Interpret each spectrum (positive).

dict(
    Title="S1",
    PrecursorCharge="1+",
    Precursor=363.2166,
    msms=[(363.2151,100.0,"C21H31O5+ (precursor)"),(331.1913,30.2,"C20H27O4+ loss of CH4O"),(285.1851,27.1,"C19H25O2+ loss of C2H6O3"),(243.1385,24.9,"C16H19O2+ loss of C5H12O3"),(271.1336,24.5),(271.1697,24.2,"C18H23O2+ loss of C3H8O3"),(257.1538,23.5,"C17H21O2+ loss of C4H10O3"),(229.1232,22.8,"C15H17O2+ loss of C6H14O3"),(303.1961,22.2,"C19H27O3+ loss of C2H4O2"),(313.1804,20.8,"C20H25O3+ loss of CH6O2"),(303.1597,19.9,"C18H23O4+ loss of C3H8O"),(215.1074,19.4,"C14H15O2+ loss of C7H16O3"),(331.1539,19.0),(211.1126,19.0),(119.0856,18.2,"C9H11+"),(159.1172,17.7,"C12H15+"),(225.1285,17.6),(195.0996,16.8),(345.2071,15.9,"C21H29O4+ loss of H2O"),(95.0858,15.9,"C7H11+"),(257.1183,15.7),(91.0543,15.5,"C7H7+")]
)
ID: The ion is C21H31O5+. Observed at 600 s.

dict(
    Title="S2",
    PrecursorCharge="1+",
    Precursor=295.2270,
    msms=[(99.0806,100.0,"C6H11O+ loss of C12H20O2"),(277.2165,47.8,"C18H29O2+ loss of H2O"),(95.0856,34.1,"C7H11+"),(81.0702,29.4,"C6H9+"),(121.1013,27.3,"C9H13+ loss of C9H18O3"),(133.1014,23.2,"C10H13+ loss of C8H18O3"),(161.1329,22.0,"C12H17+ loss of C6H14O3"),(93.0700,20.1,"C7H9+"),(107.0856,20.1,"C8H11+ loss of C10H20O3"),(109.1014,19.7,"C8H13+ loss of C10H18O3"),(119.0857,18.8,"C9H11+ loss of C9H20O3"),(295.2268,18.7,"C18H31O3+ (precursor)"),(197.1537,17.4,"C12H21O2+ loss of C6H10O"),(147.1171,17.3,"C11H15+ loss of C7H16O3"),(151.1118,16.5,"C10H15O+ loss of C8H16O2"),(166.1593,16.5),(105.0702,14.8,"C8H9+ loss of C10H22O3"),(263.1640,13.8),(235.1689,13.7,"C15H23O2+ loss of C3H8O"),(135.1171,12.6,"C10H15+ loss of C8H16O3"),(277.1813,12.5),(85.0649,12.2,"C5H9O+")]
)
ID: The ion is C18H31O3+. Observed at 606 s.

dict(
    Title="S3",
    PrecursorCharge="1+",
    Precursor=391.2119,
    msms=[(149.0236,100.0,"C8H5O3+"),(391.2095,37.6,"C22H31O6+ (precursor)"),(359.1858,20.7,"C21H27O5+ loss of CH4O"),(299.1648,18.6,"C19H23O3+ loss of C3H8O3"),(313.1804,17.0,"C20H25O3+ loss of C2H6O3"),(281.1541,14.9,"C19H21O2+ loss of C3H10O4"),(121.1013,14.1,"C9H13+"),(341.1747,13.2,"C21H25O4+ loss of CH6O2"),(253.1591,12.7,"C18H21O+ loss of C4H10O5"),(331.1909,12.6,"C20H27O4+ loss of C2H4O2"),(95.0858,10.4,"C7H11+"),(119.0856,10.4,"C9H11+"),(239.1433,10.4,"C17H19O+ loss of C5H12O5"),(211.1482,9.7,"C16H19+ loss of C6H12O6"),(211.1129,9.3,"C15H15O+ loss of C7H16O5"),(285.1819,9.2),(327.1595,9.0,"C20H23O4+ loss of C2H8O2"),(81.0702,8.9,"C6H9+"),(93.0701,8.8,"C7H9+"),(107.0858,8.8,"C8H11+"),(159.1171,8.7,"C12H15+"),(271.1697,8.6,"C18H23O2+ loss of C4H8O4")]
)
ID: The ion is C22H31O6+. Observed at 605 s.

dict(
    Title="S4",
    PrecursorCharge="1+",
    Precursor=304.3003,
    msms=[(304.3003,100.0,"C21H38N+ (precursor)"),(91.0543,46.1,"C7H7+"),(212.2376,26.0,"C14H30N+ loss of C7H8")]
)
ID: Benzododecinium, CCCCCCCCCCCC[N+](C)(C)Cc1ccccc1 or a close isomer (C21H38N, [M]+). Class: Benzene and substituted derivatives. Observed at 606 s.
Ranked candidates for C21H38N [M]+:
  Benzododecinium, CCCCCCCCCCCC[N+](C)(C)Cc1ccccc1: 0.97
  other: 0.03

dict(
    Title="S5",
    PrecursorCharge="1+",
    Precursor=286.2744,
    msms=[(286.2749,100.0,"C17H36NO2+ (precursor)"),(130.1592,75.1,"C8H20N+ loss of C9H16O2"),(268.2640,52.8,"C17H34NO+ loss of H2O"),(254.2120,16.7),(86.0602,11.2,"C4H8NO+"),(219.1381,7.2),(95.0856,6.2,"C7H11+ loss of C10H25NO2"),(156.1385,4.1,"C9H18NO+ loss of C8H18O"),(135.1166,4.1,"C10H15+ loss of C7H21NO2"),(195.1374,3.8),(191.1429,3.8),(121.1011,3.6,"C9H13+ loss of C8H23NO2"),(109.1016,3.5,"C8H13+ loss of C9H23NO2"),(81.0703,3.4,"C6H9+"),(212.2012,3.3,"C13H26NO+ loss of C4H10O"),(135.0805,3.3),(93.0701,3.3,"C7H9+ loss of C10H27NO2"),(269.1752,3.2),(107.0858,3.0),(251.1655,2.9),(104.0708,2.8),(208.2066,2.7)]
)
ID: Ion C17H36NO2+, likely [M+H]+ of C17H35NO2; structure open. Observed at 599 s.
Ranked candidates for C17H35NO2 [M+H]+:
  CCCCCCCCNC(=O)CC(O)CCCCCC (in silico): 0.11
  CCCCCCCCNC(=O)CCCCCCCCO (in silico): 0.09
  other: 0.80

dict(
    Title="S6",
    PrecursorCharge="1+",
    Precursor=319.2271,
    msms=[(119.0857,100.0,"C9H11+"),(105.0700,71.3,"C8H9+"),(133.1013,64.7,"C10H13+ loss of C10H18O3"),(85.0650,64.1,"C5H9O+"),(301.2168,61.7,"C20H29O2+ loss of H2O"),(175.1120,60.9,"C12H15O+ loss of C8H16O2"),(107.0856,59.3,"C8H11+"),(121.1013,58.7,"C9H13+ loss of C11H18O3"),(93.0700,57.8,"C7H9+"),(259.1335,56.1),(287.1643,54.8),(319.2271,54.4,"C20H31O3+ (precursor)"),(145.1012,54.1,"C11H13+ loss of C9H18O3"),(159.1170,54.1,"C12H15+ loss of C8H16O3"),(95.0856,53.5,"C7H11+"),(147.1170,53.3,"C11H15+ loss of C9H16O3"),(157.1014,52.2,"C12H13+ loss of C8H18O3"),(109.1013,48.4,"C8H13+"),(225.1641,47.1,"C17H21+ loss of C3H10O3"),(185.1329,46.3,"C14H17+ loss of C6H14O3"),(259.1695,45.0,"C17H23O2+ loss of C3H8O"),(171.1172,43.6,"C13H15+ loss of C7H16O3")]
)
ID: The ion is C20H31O3+. Observed at 610 s.

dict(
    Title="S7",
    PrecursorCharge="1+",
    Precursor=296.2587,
    msms=[(130.1592,100.0,"C8H20N+ loss of C10H14O2"),(279.2321,95.5,"C18H31O2+ loss of NH3"),(153.1275,75.5,"C10H17O+ loss of C8H17NO"),(296.2596,73.3,"C18H34NO2+ (precursor)"),(95.0856,55.7,"C7H11+"),(81.0701,47.2,"C6H9+"),(135.1170,44.4,"C10H15+ loss of C8H19NO2"),(121.1013,39.3,"C9H13+ loss of C9H21NO2"),(93.0700,35.5,"C7H9+"),(107.0857,35.3,"C8H11+ loss of C10H23NO2"),(109.1013,34.3,"C8H13+ loss of C10H21NO2"),(83.0857,30.2,"C6H11+"),(261.2214,30.1,"C18H29O+ loss of H2O + NH3"),(233.2268,22.2,"C17H29+ loss of CH5NO2"),(141.1275,21.0,"C9H17O+ loss of C9H17NO"),(243.2115,20.0,"C18H27+ loss of 2 H2O + NH3"),(123.1168,19.0,"C9H15+ loss of C9H19NO2"),(79.0544,18.6,"C6H7+"),(149.1325,12.8,"C11H17+ loss of C7H17NO2"),(97.1013,12.7,"C7H13+ loss of C11H21NO2"),(137.1327,12.4,"C10H17+ loss of C8H17NO2"),(170.1180,10.7,"C9H16NO2+ loss of C9H18")]
)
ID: The ion is C18H34NO2+. Observed at 620 s.

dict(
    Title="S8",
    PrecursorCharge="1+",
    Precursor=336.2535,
    msms=[(161.1326,100.0,"C12H17+ loss of C8H17NO3"),(113.0962,90.9,"C7H13O+"),(133.1013,68.9,"C10H13+"),(119.0856,62.7,"C9H11+"),(147.1169,60.8,"C11H15+ loss of C9H19NO3"),(95.0856,60.1,"C7H11+"),(105.0700,57.8,"C8H9+"),(301.2164,50.8,"C20H29O2+ loss of H2O + NH3"),(99.0441,47.2,"C5H7O2+"),(121.1012,47.0,"C9H13+"),(145.1013,45.8,"C11H13+ loss of C9H21NO3"),(93.0699,44.6,"C7H9+"),(179.1432,42.9,"C12H19O+ loss of C8H15NO2"),(187.1483,40.2,"C14H19+ loss of C6H15NO3"),(107.0856,37.5,"C8H11+"),(159.1169,36.5,"C12H15+ loss of C8H19NO3"),(193.1225,34.7,"C12H17O2+ loss of C8H17NO"),(175.1119,34.0,"C12H15O+ loss of C8H19NO2"),(283.2060,29.2,"C20H27O+ loss of 2 H2O + NH3"),(109.1013,29.2,"C8H13+"),(261.1852,29.1,"C17H25O2+ loss of C3H9NO"),(81.0701,27.0,"C6H9+")]
)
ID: The ion is C20H34NO3+. Observed at 619 s.

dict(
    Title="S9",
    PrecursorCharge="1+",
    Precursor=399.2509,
    msms=[(199.0732,100.0,"C6H16O5P+"),(101.0962,40.6,"C6H13O+ (piece *CCOCCCC)"),(299.1622,37.9,"C12H28O6P+ (piece *OP(=O)(OCCOCCCC)OCCOCCCC)"),(83.0857,30.4,"C6H11+"),(98.9843,18.8,"H4O4P+"),(143.0105,18.2,"C2H8O5P+"),(125.0000,7.1,"C2H6O4P+"),(399.2531,6.3,"C18H40O7P+ (precursor)")]
)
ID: Putatively Tri(butoxyethyl)phosphate (C18H39O7P, [M+H]+): CCCCOCCOP(=O)(OCCOCCCC)OCCOCCCC Stereochemistry is not determined. Class: Organic acids and derivatives > Organic phosphoric acids and derivatives. Observed at 627 s.

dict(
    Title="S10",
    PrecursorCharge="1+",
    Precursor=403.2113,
    msms=[(403.2105,100.0,"C23H31O6+ (precursor)"),(371.1852,23.6,"C22H27O5+ loss of CH4O"),(311.1648,21.8,"C20H23O3+ loss of C3H8O3"),(107.0857,17.5,"C8H11+"),(293.1541,17.2,"C20H21O2+ loss of C3H10O4"),(121.1013,17.2,"C9H13+"),(343.1910,17.1,"C21H27O4+ loss of C2H4O2"),(81.0702,15.5,"C6H9+"),(325.1809,15.1,"C21H25O3+ loss of C2H6O3"),(95.0856,15.0,"C7H11+"),(93.0701,14.9,"C7H9+"),(133.1013,14.9,"C10H13+"),(283.1697,14.7,"C19H23O2+ loss of C4H8O4"),(265.1584,14.4,"C19H21O+ loss of C4H10O5"),(105.0701,13.0,"C8H9+"),(223.1486,12.8,"C17H19+ loss of C6H12O6"),(119.0859,12.1,"C9H11+"),(251.1440,11.8,"C18H19O+ loss of C5H12O5"),(145.1015,11.6,"C11H13+"),(159.1170,11.4,"C12H15+"),(353.1754,11.4,"C22H25O4+ loss of CH6O2"),(91.0542,11.0,"C7H7+")]
)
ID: The ion is C23H31O6+. Observed at 599 s.

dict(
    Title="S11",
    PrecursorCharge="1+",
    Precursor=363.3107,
    msms=[(89.0599,100.0),(133.0861,43.4),(195.1230,31.3,"C8H19O5+ loss of C12H24"),(85.1014,15.7,"C6H13+"),(107.0704,8.2,"C4H11O3+"),(177.1125,8.0),(151.0968,7.3,"C6H15O4+"),(363.3108,5.4,"C20H43O5+ (precursor)")]
)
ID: The ion is C20H43O5+. Class: Organooxygen compounds. Observed at 653 s.

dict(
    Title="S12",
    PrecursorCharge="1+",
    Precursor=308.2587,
    msms=[(291.2321,100.0,"C19H31O2+ loss of NH3"),(308.2592,34.0,"C19H34NO2+ (precursor)"),(165.1276,21.1,"C11H17O+ loss of C8H17NO"),(99.0804,10.5,"C6H11O+"),(109.0650,8.4,"C7H9O+ loss of C12H25NO"),(107.0856,8.0,"C8H11+"),(95.0856,7.8,"C7H11+"),(93.0700,6.9,"C7H9+"),(291.1981,6.8),(81.0701,6.6,"C6H9+"),(235.1698,6.6,"C15H23O2+ loss of C4H11N"),(231.1388,6.2),(175.1479,5.8,"C13H19+ loss of C6H15NO2"),(273.1850,5.8),(245.1911,5.7,"C17H25O+ loss of C2H9NO"),(109.1012,5.6,"C8H13+ loss of C11H21NO2"),(231.1017,5.5),(133.1013,5.4,"C10H13+ loss of C9H21NO2"),(291.1606,5.2),(121.1014,5.1,"C9H13+ loss of C10H21NO2"),(119.0856,5.0,"C9H11+ loss of C10H23NO2"),(193.1595,4.5,"C13H21O+ loss of C6H13NO")]
)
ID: The ion is C19H34NO2+. Observed at 591 s.

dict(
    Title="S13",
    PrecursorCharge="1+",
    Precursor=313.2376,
    msms=[(99.0806,100.0,"C6H11O+"),(197.1538,97.9,"C12H21O2+ loss of C6H12O2"),(277.2167,27.9,"C18H29O2+ loss of 2 H2O"),(95.0856,16.0,"C7H11+"),(239.1645,15.6,"C14H23O3+ loss of C4H10O"),(81.0702,14.3,"C6H9+"),(161.1327,11.2,"C12H17+ loss of C6H16O4"),(295.2281,10.1),(121.1013,9.8,"C9H13+ loss of C9H20O4"),(109.1014,8.9,"C8H13+"),(215.1641,8.9,"C12H23O3+ loss of C6H10O"),(253.1225,8.5),(253.1599,8.0),(93.0701,7.5,"C7H9+"),(119.0857,6.6,"C9H11+ loss of C9H22O4"),(133.1013,6.2,"C10H13+ loss of C8H20O4"),(183.1017,6.2,"C10H15O3+ loss of C8H18O"),(105.0701,6.1,"C8H9+"),(171.1170,6.0,"C13H15+ loss of C5H18O4"),(253.2168,5.7,"C16H29O2+ loss of C2H4O2"),(239.1075,5.7),(123.0806,5.1,"C8H11O+ loss of C10H22O3")]
)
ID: The ion is C18H33O4+. Observed at 606 s.

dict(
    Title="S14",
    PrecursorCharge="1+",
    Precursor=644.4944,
    msms=[(89.0599,100.0,"C4H9O2+"),(133.0861,58.4,"C6H13O3+"),(177.1124,17.9,"C8H17O4+"),(85.1014,17.1,"C6H13+"),(143.0705,9.3),(87.0442,8.5,"C4H7O2+"),(117.0911,8.0,"C6H13O2+"),(257.2479,6.5,"C16H33O2+"),(627.4689,4.8,"C32H67O11+ loss of NH3"),(97.1013,4.1,"C7H13+"),(301.2743,3.7,"C18H37O3+"),(221.1383,3.0,"C10H21O5+")]
)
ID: Level 3: related to the [M+NH4]+ ion of Polidocanol, CCCCCCCCCCCCOCCOCCOCCOCCOCCOCCOCCOCCOCCO, with +C2H4O (+44.0262 Da). Likely C32H66O11, observed as [M+NH4]+. The link is tentative. Observed at 653 s.

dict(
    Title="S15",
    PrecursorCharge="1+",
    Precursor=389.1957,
    msms=[(389.1941,100.0,"C22H29O6+ (precursor)"),(297.1493,26.0,"C19H21O3+ loss of C3H8O3"),(329.1750,24.1,"C20H25O4+ loss of C2H4O2"),(357.1696,23.1,"C21H25O5+ loss of CH4O"),(251.1437,22.7,"C18H19O+ loss of C4H10O5"),(121.1014,21.5,"C9H13+"),(95.0857,20.7,"C7H11+"),(269.1541,20.3,"C18H21O2+ loss of C4H8O4"),(279.1382,19.4,"C19H19O2+ loss of C3H10O4"),(133.1014,19.1,"C10H13+"),(283.1694,18.2,"C19H23O2+ loss of C3H6O4"),(237.1281,17.5,"C17H17O+ loss of C5H12O5"),(311.1648,16.8,"C20H23O3+ loss of C2H6O3"),(119.0858,16.7,"C9H11+"),(81.0701,16.3,"C6H9+"),(209.1331,16.0,"C16H17+ loss of C6H12O6"),(93.0701,16.0,"C7H9+"),(107.0855,15.7,"C8H11+"),(105.0701,14.5,"C8H9+"),(109.1012,14.1,"C8H13+"),(145.1016,13.6,"C11H13+"),(255.1384,13.3,"C17H19O2+ loss of C5H10O4")]
)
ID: The ion is C22H29O6+. Observed at 598 s.

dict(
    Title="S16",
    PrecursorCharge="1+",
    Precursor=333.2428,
    msms=[(133.1013,100.0,"C10H13+"),(121.1013,91.2,"C9H13+"),(301.1802,90.9),(107.0856,90.6,"C8H11+"),(315.2327,89.4,"C21H31O2+ loss of H2O"),(159.1169,88.7,"C12H15+ loss of C9H18O3"),(273.1849,88.4,"C18H25O2+ loss of C3H8O"),(95.0856,88.2,"C7H11+"),(273.1493,86.7),(147.1170,84.6,"C11H15+ loss of C10H18O3"),(119.0857,81.4,"C9H11+"),(213.1279,80.3),(105.0699,73.1,"C8H9+"),(145.1013,72.1,"C11H13+ loss of C10H20O3"),(157.1015,69.6,"C12H13+ loss of C9H20O3"),(185.1326,68.3,"C14H17+ loss of C7H16O3"),(173.1330,68.0,"C13H17+ loss of C8H16O3"),(171.1172,64.3,"C13H15+ loss of C8H18O3"),(301.1440,64.1),(81.0701,63.6,"C6H9+"),(241.1227,61.8),(175.1119,60.0,"C12H15O+ loss of C9H18O2")]
)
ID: The ion is C21H33O3+. Observed at 610 s.
Ranked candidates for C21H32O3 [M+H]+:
  5beta-dihydrodeoxycorticosterone, CC12CCC(=O)CC1CCC1C2CCC2(C)C(C(=O)CO)CCC12: 0.10
  other: 0.90

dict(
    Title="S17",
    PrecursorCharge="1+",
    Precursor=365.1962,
    msms=[(365.1983,100.0,"C20H29O6+ (precursor)"),(273.1492,82.1,"C17H21O3+ loss of C3H8O3"),(255.1382,64.1,"C17H19O2+ loss of C3H10O4"),(287.1647,59.9,"C18H23O3+ loss of C2H6O3"),(333.1697,55.6,"C19H25O5+ loss of CH4O"),(227.1438,53.9,"C16H19O+ loss of C4H10O5"),(185.1328,50.5,"C14H17+ loss of C6H12O6"),(245.1542,49.6,"C16H21O2+ loss of C4H8O4"),(301.1439,46.6,"C18H21O4+ loss of C2H8O2"),(305.1754,45.8,"C18H25O4+ loss of C2H4O2"),(213.1277,45.3,"C15H17O+ loss of C5H12O5"),(199.1484,43.3,"C15H19+ loss of C5H10O6"),(315.1594,42.4,"C19H23O4+ loss of CH6O2"),(107.0857,41.9,"C8H11+"),(99.0443,39.2,"C5H7O2+"),(259.1700,38.5,"C17H23O2+ loss of C3H6O4"),(171.1169,38.4,"C13H15+ loss of C7H14O6"),(119.0856,36.6,"C9H11+"),(95.0857,36.2,"C7H11+"),(133.1011,35.0,"C10H13+"),(231.1381,34.4,"C15H19O2+ loss of C5H10O4"),(135.0806,33.1,"C9H11O+")]
)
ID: The ion is C20H29O6+. Observed at 596 s.

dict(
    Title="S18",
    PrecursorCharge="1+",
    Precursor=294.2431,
    msms=[(170.1179,100.0,"C9H16NO2+ loss of C9H16"),(277.2168,95.1,"C18H29O2+ loss of NH3"),(107.0857,41.2,"C8H11+ loss of C10H21NO2"),(151.1121,38.9,"C10H15O+ loss of C8H17NO"),(93.0700,31.4,"C7H9+"),(81.0701,25.8,"C6H9+"),(125.0963,25.3,"C8H13O+ loss of C10H19NO"),(95.0493,23.8,"C6H7O+ loss of C12H25NO"),(135.0806,22.0,"C9H11O+ loss of C9H21NO"),(161.1327,20.5,"C12H17+ loss of C6H15NO2"),(79.0546,19.3,"C6H7+"),(133.1013,18.9,"C10H13+ loss of C8H19NO2"),(105.0700,18.7,"C8H9+ loss of C10H23NO2"),(95.0857,18.6,"C7H11+ loss of C11H21NO2"),(153.0912,16.6,"C9H13O2+ loss of C9H19N"),(97.1013,16.3,"C7H13+ loss of C11H19NO2"),(109.1013,16.2,"C8H13+ loss of C10H19NO2"),(147.1170,16.0,"C11H15+ loss of C7H17NO2"),(135.1168,14.7,"C10H15+ loss of C8H17NO2"),(81.0337,11.4,"C5H5O+"),(121.1012,11.3,"C9H13+ loss of C9H19NO2"),(259.2061,11.3,"C18H27O+ loss of H2O + NH3")]
)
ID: The ion is C18H32NO2+. Observed at 610 s.

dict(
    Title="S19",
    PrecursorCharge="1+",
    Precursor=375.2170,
    msms=[(375.2149,100.0,"C22H31O5+ (precursor)"),(343.1906,85.0,"C21H27O4+ loss of CH4O"),(283.1698,50.1,"C19H23O2+ loss of C3H8O3"),(255.1384,49.7,"C17H19O2+ loss of C5H12O3"),(283.1339,46.4),(297.1856,45.8,"C20H25O2+ loss of C2H6O3"),(311.1645,45.2,"C20H23O3+ loss of C2H8O2"),(121.1015,44.7,"C9H13+"),(315.1960,44.3,"C20H27O3+ loss of C2H4O2"),(343.2260,42.6),(241.1228,40.4,"C16H17O2+ loss of C6H14O3"),(315.1593,38.7,"C19H23O4+ loss of C3H8O"),(325.1809,36.9,"C21H25O3+ loss of CH6O2"),(107.0856,33.3,"C8H11+"),(95.0857,32.7,"C7H11+"),(159.1172,31.4,"C12H15+"),(133.1014,31.0,"C10H13+"),(343.1538,30.7),(269.1538,30.5,"C18H21O2+ loss of C4H10O3"),(223.1132,29.2),(157.1017,28.9,"C12H13+"),(119.0858,28.4,"C9H11+")]
)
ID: The ion is C22H31O5+. Observed at 604 s.

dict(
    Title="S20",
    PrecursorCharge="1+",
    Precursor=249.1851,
    msms=[(249.1852,100.0,"C16H25O2+ (precursor)"),(193.1225,69.1,"C12H17O2+ loss of C4H8"),(137.0598,10.8,"C8H9O2+ loss of C8H16"),(175.1482,2.3),(121.1013,2.2)]
)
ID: The ion is C16H25O2+. Observed at 619 s.

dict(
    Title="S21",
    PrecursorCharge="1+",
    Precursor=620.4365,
    msms=[(89.0599,100.0,"C4H9O2+"),(133.0860,65.6,"C6H13O3+"),(277.2166,37.7,"C18H29O2+"),(233.1903,27.0,"C16H25O+"),(87.0442,18.2,"C4H7O2+"),(177.1126,17.7,"C8H17O4+"),(121.0649,17.5,"C8H9O+"),(165.0912,13.6,"C10H13O2+"),(147.0806,10.4,"C10H11O+"),(603.4105,9.9,"C32H59O10+ loss of NH3"),(321.2430,7.3,"C20H33O3+"),(131.0704,7.1,"C6H11O3+"),(149.0964,5.6,"C10H13O+"),(163.1121,4.6,"C11H15O+"),(209.1176,4.4,"C12H17O3+"),(191.1071,4.1,"C12H15O2+"),(259.2061,3.9,"C18H27O+"),(135.0805,3.7,"C9H11O+"),(491.2856,3.5,"C24H43O10+ loss of C8H19N"),(221.1382,3.4,"C10H21O5+"),(175.0967,3.1,"C8H15O4+")]
)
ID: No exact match. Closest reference: Nonoxynol-9, CCCCCCCCCc1ccc(OCCOCCOCCOCCOCCOCCOCCOCCOCCO)cc1 ([M+NH4]+ 634.4525), shifted by -14.0157 (-CH2). Ion C32H62NO10+, neutral C32H58O10. Suggests one CH2 fewer (demethylated form or lower homolog). The formula is firmer than the structure. Observed at 628 s.

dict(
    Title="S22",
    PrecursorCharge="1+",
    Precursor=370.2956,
    msms=[(121.1013,100.0,"C9H13+"),(303.2322,75.1,"C20H31O2+ loss of CH9NO2"),(189.1640,33.0,"C14H21+ loss of C7H19NO4"),(95.0857,29.8,"C7H11+"),(163.1484,23.0,"C12H19+"),(221.1539,19.9),(107.0857,19.6,"C8H11+"),(285.2215,17.8,"C20H29O+ loss of CH11NO3"),(93.0700,17.7,"C7H9+"),(133.1014,17.3,"C10H13+"),(149.1327,16.6,"C11H17+"),(81.0701,16.6,"C6H9+"),(135.1169,16.5,"C10H15+"),(161.1327,16.0,"C12H17+"),(109.1013,13.9,"C8H13+"),(119.0857,12.4,"C9H11+"),(147.1171,11.3,"C11H15+"),(267.2112,10.7,"C20H27+ loss of CH13NO4"),(175.1484,9.9,"C13H19+ loss of C8H21NO4"),(105.0701,9.5,"C8H9+"),(321.2426,8.4,"C20H33O3+ loss of CH7NO"),(159.1170,8.3,"C12H15+")]
)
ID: Ion C21H40NO4+, likely [M+NH4]+ of C21H36O4; structure open. Observed at 598 s.

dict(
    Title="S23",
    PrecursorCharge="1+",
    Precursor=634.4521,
    msms=[(89.0598,100.0,"C4H9O2+ (piece *CCOCCO)"),(133.0860,69.3,"C6H13O3+ (piece *CCOCCOCCO)"),(291.2321,38.4,"C19H31O2+ (piece *CCOCCOc1ccc(CCCCCCCCC)cc1)"),(247.2060,24.0,"C17H27O+ (piece *CCOc1ccc(CCCCCCCCC)cc1)"),(121.0649,22.2,"C8H9O+"),(85.1013,21.0,"C6H13+ (piece *CCCCCC)"),(177.1125,18.7,"C8H17O4+ (piece *CCOCCOCCOCCO)"),(87.0442,17.2,"C4H7O2+"),(149.0963,11.9,"C10H13O+"),(165.0912,11.7,"C10H13O2+"),(147.0806,11.1,"C10H11O+"),(617.4271,9.5,"C33H61O10+ loss of NH3"),(131.0704,7.0,"C6H11O3+"),(335.2585,6.6,"C21H35O3+ (piece *CCOCCOCCOc1ccc(CCCCCCCCC)cc1)"),(135.0805,5.8,"C9H11O+"),(163.1118,5.4,"C11H15O+"),(209.1175,4.4,"C12H17O3+"),(273.2217,3.6,"C19H29O+"),(634.4523,3.5,"C33H64NO10+ (precursor)"),(491.2867,3.4,"C24H43O10+ (piece *c1ccc(OCCOCCOCCOCCOCCOCCOCCOCCOCCO)cc1)"),(175.0966,3.4,"C8H15O4+"),(191.1068,3.2,"C12H15O2+")]
)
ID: [M+NH4]+ of Nonoxynol-9 (C33H60O10); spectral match. CCCCCCCCCc1ccc(OCCOCCOCCOCCOCCOCCOCCOCCOCCO)cc1 Isomers are not excluded. Observed at 642 s.

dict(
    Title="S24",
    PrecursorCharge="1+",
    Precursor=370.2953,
    msms=[(227.1280,100.0,"C12H19O4+ loss of C9H21N"),(121.0649,86.0,"C8H9O+"),(165.0912,63.1,"C10H13O2+"),(89.0598,36.7),(85.1013,29.0,"C6H13+"),(133.0860,21.9),(93.0700,10.2,"C7H9+"),(139.0754,9.1,"C8H11O2+"),(147.0805,5.2,"C10H11O+"),(95.0492,4.7,"C6H7O+"),(209.1174,4.5)]
)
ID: Ion C21H40NO4+, likely [M+NH4]+ of C21H36O4; structure open. Class: Phenol ethers. Observed at 646 s.
Ranked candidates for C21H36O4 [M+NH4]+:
  CCCCCCC(C)(C)c1ccc(OCCOCCOCCO)cc1: 0.29
  other: 0.71

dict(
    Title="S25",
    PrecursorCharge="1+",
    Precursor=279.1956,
    msms=[(247.1695,100.0,"C16H23O2+ loss of CH4O"),(201.1639,26.9,"C15H21+ loss of C2H6O3"),(159.1169,23.6,"C12H15+ loss of C5H12O3"),(145.1012,23.3,"C11H13+ loss of C6H14O3"),(191.1067,14.8,"C12H15O2+ loss of C5H12O"),(95.0856,9.1,"C7H11+ loss of C10H16O3"),(205.1225,9.1,"C13H17O2+ loss of C4H10O"),(81.0701,8.3,"C6H9+ loss of C11H18O3"),(219.1746,7.8,"C15H23O+ loss of C2H4O2"),(131.0856,4.9,"C10H11+ loss of C7H16O3"),(279.1957,4.8,"C17H27O3+ (precursor)"),(219.0573,4.7),(109.1013,4.1,"C8H13+ loss of C9H14O3"),(173.1327,3.9),(163.1118,3.7),(119.0856,3.7)]
)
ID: The ion is C17H27O3+. Observed at 622 s.

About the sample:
Source given for the study: environmental samples
Mass spectrometer: Q Exactive
Preparation in this study: Seawater acidified, solid phase extraction on PPL cartridges, eluted with 100% methanol; reverse phase C18 LC-MS on Q Exactive, positive electrospray.
Setting: Station M
Material: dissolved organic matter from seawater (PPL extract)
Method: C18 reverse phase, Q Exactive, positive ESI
Extract: solid phase extraction (PPL), methanol
Data set: Lab ETNP 2017 and 2018
